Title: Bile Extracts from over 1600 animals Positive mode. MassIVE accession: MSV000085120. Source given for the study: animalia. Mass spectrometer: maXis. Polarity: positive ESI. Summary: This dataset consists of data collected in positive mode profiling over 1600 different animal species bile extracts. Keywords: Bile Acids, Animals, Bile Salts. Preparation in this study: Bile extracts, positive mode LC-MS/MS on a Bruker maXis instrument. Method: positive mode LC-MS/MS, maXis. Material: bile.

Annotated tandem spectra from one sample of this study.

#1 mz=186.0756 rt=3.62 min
below 10%	109.0300 116.0682 127.0636 145.0705
10-30%	97.0282 [C5H5O2+ (loss of C3H7NO2)] 98.0640 126.0549 [C6H8NO2+ (loss of C2H4O2)]
30-70%	96.0431 [C5H6NO+ (loss of C3H6O3)] 144.0654 [C6H10NO3+ (loss of C2H2O)]
above 70% of base peak	138.0533 [C7H8NO2+ (loss of CH4O2)]
Annotation?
Ion formula C8H12NO4+; adduct and structure open. Likely class: Organooxygen compounds. Estimated probability 1.00.

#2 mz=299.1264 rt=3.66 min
below 10%	146.0728 248.0830
10-30%	105.0686 [C8H9+] 134.0689 145.0648 [C10H9O+] 159.0790 [C11H11O+] 245.0999 263.1034 [C18H15O2+ (loss of 2 H2O)]
above 70% of base peak	107.0502 [C7H7O+] 133.0644 [C9H9O+]
Best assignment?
Tentative: Enterolactone (C18H18O4, [M+H]+), O=C1OCC(Cc2cccc(O)c2)C1Cc1cccc(O)c1, or a close isomer. Compound class: Furanoid lignans.

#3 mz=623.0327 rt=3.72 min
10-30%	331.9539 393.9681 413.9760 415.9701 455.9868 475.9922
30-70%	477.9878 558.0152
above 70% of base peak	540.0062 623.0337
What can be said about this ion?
Not annotated.

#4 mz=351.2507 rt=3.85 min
30-70%	135.1153 [C10H15+] 149.1333 [C11H17+] 185.1331 [C14H17+] 197.1312 253.1948 [C19H25+ (loss of C2H10O4)] 255.2084 [C19H27+ (loss of C2H8O4)] 279.2098 [C21H27+ (loss of H8O4)]
above 70% of base peak	159.1169 [C12H15+] 297.2188 [C21H29O+ (loss of 3 H2O)] 333.2393
What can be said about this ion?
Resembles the [M+H-H2O]+ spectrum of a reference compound (CC(CO)C(O)CCC(C)C1CCC2C3C(O)CC4CC(O)CCC4(C)C3CC(O)C12C, m/z 435.3469); the precursor differs by -C6H12. That gives C21H35O4+. The formula is firmer than the structure.

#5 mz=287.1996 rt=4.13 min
10-30%	147.0801 [C10H11O+] 173.0986 251.1814 [C19H23+ (loss of 2 H2O)]
30-70%	145.1019 [C11H13+] 161.0964 [C11H13O+] 187.1114 [C13H15O+] 243.1764 269.1901 [C19H25O+ (loss of H2O)]
above 70% of base peak	229.1588 [C16H21O+ (loss of C3H6O)] 287.1996 [precursor]
Annotation?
Ion formula C19H27O2+; adduct and structure open. Estimated probability 0.99.

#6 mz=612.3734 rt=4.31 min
below 10%	383.2930 [C26H39O2+]
10-30%	126.0560 [C6H8NO2+] 139.0598 144.0625 337.2570 [C17H37O6+] 462.2648 [C22H40NO9+]
30-70%	168.0649 [C8H10NO3+] 186.0740 [C8H12NO4+]
above 70% of base peak	138.0544 [C7H8NO2+] 204.0843 [C8H14NO5+]
Best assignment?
C32H54NO10+; most likely C32H53NO10 as [M+H]+. No structure assigned. Likely class: Steroids and steroid derivatives. Estimated probability 0.92.
Possible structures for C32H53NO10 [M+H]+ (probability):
CC(=O)NC1C(OC2CCC3(C)C(C2)C(O)C(O)C2C4CCC(C(C)CCC(=O)O)C4(C)CCC23)OC(CO)C(O)C1O, p=11%
CC(=O)NC1C(OC2CCC3(C)C(C2)CC(O)C2C3CC(O)C3(C)C(C(C)CCC(=O)O)CCC23)OC(CO)C(O)C1O, p=11%
CC(=O)NC1C(OC2C(O)C3C4CCC(C(C)CCC(=O)O)C4(C)CCC3C3(C)CCC(O)CC23)OC(CO)C(O)C1O (in silico), p=6%
something else, p=72%

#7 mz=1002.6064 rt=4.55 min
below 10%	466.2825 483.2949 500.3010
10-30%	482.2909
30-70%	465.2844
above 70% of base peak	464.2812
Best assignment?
Not annotated.

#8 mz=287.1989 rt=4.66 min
10-30%	145.1016 [C11H13+] 205.1233 [C13H17O2+ (loss of C6H10)]
30-70%	147.0798 [C10H11O+] 161.0974 187.1117 [C13H15O+] 211.1475 [C16H19+ (loss of C3H8O2)] 243.1749 [C17H23O+ (loss of C2H4O)] 269.1874 [C19H25O+ (loss of H2O)]
above 70% of base peak	229.1585 [C16H21O+ (loss of C3H6O)] 287.2005 [precursor]
Annotation?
Ion formula C19H27O2+; adduct and structure open. Estimated probability 0.99.

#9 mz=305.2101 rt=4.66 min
10-30%	145.1017 [C11H13+] 243.1752 [C17H23O+ (loss of C2H6O2)]
30-70%	147.0794 [C10H11O+] 161.0957 [C11H13O+] 187.1110 [C13H15O+] 205.1233 [C13H17O2+] 211.1482 [C16H19+ (loss of C3H10O3)] 269.1881 [C19H25O+ (loss of 2 H2O)]
above 70% of base peak	229.1587 [C16H21O+ (loss of C3H8O2)] 287.1989 [C19H27O2+ (loss of H2O)]
Best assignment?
Ion formula C19H29O3+; adduct and structure open. Estimated probability 1.00.

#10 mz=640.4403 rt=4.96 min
below 10%	144.0633 205.0900
10-30%	126.0544 [C6H8NO2+] 168.0654 [C8H10NO3+] 186.0764 [C8H12NO4+]
30-70%	138.0550 [C7H8NO2+]
above 70% of base peak	204.0862 [C8H14NO5+]
Identity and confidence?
Ion formula C35H62NO9+; adduct and structure open. Likely class: Steroids and steroid derivatives. Estimated probability 0.95.

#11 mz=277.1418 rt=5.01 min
30-70%	165.0905 [C10H13O2+] 189.1283 [C13H17O+ (loss of C3H4O3)] 202.0987 226.0989 231.1361 [C15H19O2+ (loss of CH2O2)] 241.1226 [C16H17O2+ (loss of 2 H2O)]
above 70% of base peak	189.0903 [C12H13O2+ (loss of C4H8O2)] 203.1028 216.1119 217.1201 [C14H17O2+ (loss of C2H4O2)]
Annotation?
Ion formula C16H21O4+; adduct and structure open. Estimated probability 1.00.
Possible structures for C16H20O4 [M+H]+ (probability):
CC(=CCC1=C(C)C(=O)C(C)=C(C)C1=O)CCC(=O)O, p=14%
CC1=C(C)C(=O)C(CCC2(C)CCC(=O)O2)=C(C)C1=O, p=9%
C=CCC1=C(C)C(=O)C(C(C)(C)CC(=O)O)=C(C)C1=O, p=4%
something else, p=73%

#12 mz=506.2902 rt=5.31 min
below 10%	149.0045 150.0001 [C7H4NOS+] 490.2867
10-30%	489.2842
30-70%	488.2797 [C26H43NNaO4S+ (loss of H2O)]
above 70% of base peak	148.0039
Identity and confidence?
Ion formula C26H45NNaO5S+; adduct and structure open. Likely class: Steroids and steroid derivatives. Estimated probability 1.00.

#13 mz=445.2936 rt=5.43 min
30-70%	145.1025 155.0847 [C12H11+] 173.0948 [C12H13O+] 183.1160 [C14H15+] 209.1328 [C16H17+] 210.1362 211.1507 369.2391 [C24H33O3+ (loss of C3H8O2)] 381.2755 [C26H37O2+ (loss of CH2O2 + H2O)]
above 70% of base peak	427.2824 [C27H39O4+ (loss of H2O)]
Best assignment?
Ion formula C27H41O5+; adduct and structure open. Estimated probability 0.97.

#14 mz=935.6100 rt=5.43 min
below 10%	185.0773 431.2197 450.2955 470.3248 491.2880
10-30%	104.1056 [C5H14NO+] 469.3097 490.2858
30-70%	184.0728 [C5H15NO4P+]
above 70% of base peak	468.3052
What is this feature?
Ion formula C44H93N2O14P2+; adduct and structure open. Likely class: Glycerophospholipids. Estimated probability 0.98.

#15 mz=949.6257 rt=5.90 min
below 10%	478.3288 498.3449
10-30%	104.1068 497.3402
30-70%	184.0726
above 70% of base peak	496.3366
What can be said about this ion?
Unknown.

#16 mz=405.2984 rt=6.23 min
10-30%	147.1160 [C11H15+] 149.1323 [C11H17+] 201.1622 [C15H21+] 213.1648 [C16H21+] 310.2606
30-70%	145.1011 [C11H13+] 199.1487 [C15H19+] 215.1797 [C16H23+] 355.2594 [C24H35O2+ (loss of CH6O2)]
above 70% of base peak	309.2563 [C23H33+ (loss of C2H8O4)]
Annotation?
[M+H]+ of C25H40O4. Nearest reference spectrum methyl (3alpha)-3-hydroxy-12-oxocholan-24-oate, COC(=O)CCC(C)C1CCC2C3CCC4CC(O)CCC4(C)C3CC(=O)C12C; the fit is partial, so an isomer is as likely. (Lipids and lipid-like molecules > Steroids and steroid derivatives)

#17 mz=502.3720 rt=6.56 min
10-30%	133.0862 147.0840 184.0682 209.1181 [C12H17O3+] 248.2037 461.2608
30-70%	165.0910 [C10H13O2+] 291.2346
above 70% of base peak	121.0636 [C8H9O+] 247.2054 [C17H27O+]
Identity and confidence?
C27H52NO7+; most likely C27H48O7 as [M+NH4]+. No structure assigned. Likely class: Benzene and substituted derivatives. Estimated probability 0.92.
Possible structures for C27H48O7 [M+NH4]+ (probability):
CCCCCCC(C)(C)c1ccc(OCCOCCOCCOCCOCCOCCO)cc1, p=24%
CCCCCCCCCc1ccc(OCCOCCOCCOCCOCCOCCO)cc1, p=22%
CCCCCCCCCc1ccccc1OCCOCCOCCOCCOCCOCCO, p=4%
something else, p=50%

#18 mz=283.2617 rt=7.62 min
30-70%	95.0855 [C7H11+] 97.0651 [C6H9O+] 109.1004 [C8H13+] 111.0800 [C7H11O+] 139.1111 [C9H15O+] 163.1473
above 70% of base peak	107.0866 [C8H11+] 121.0994 [C9H13+] 135.1165 [C10H15+] 149.1309 [C11H17+]
What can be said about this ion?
C18H35O2+; most likely C18H34O2 as [M+H]+. No structure assigned. Estimated probability 0.91.
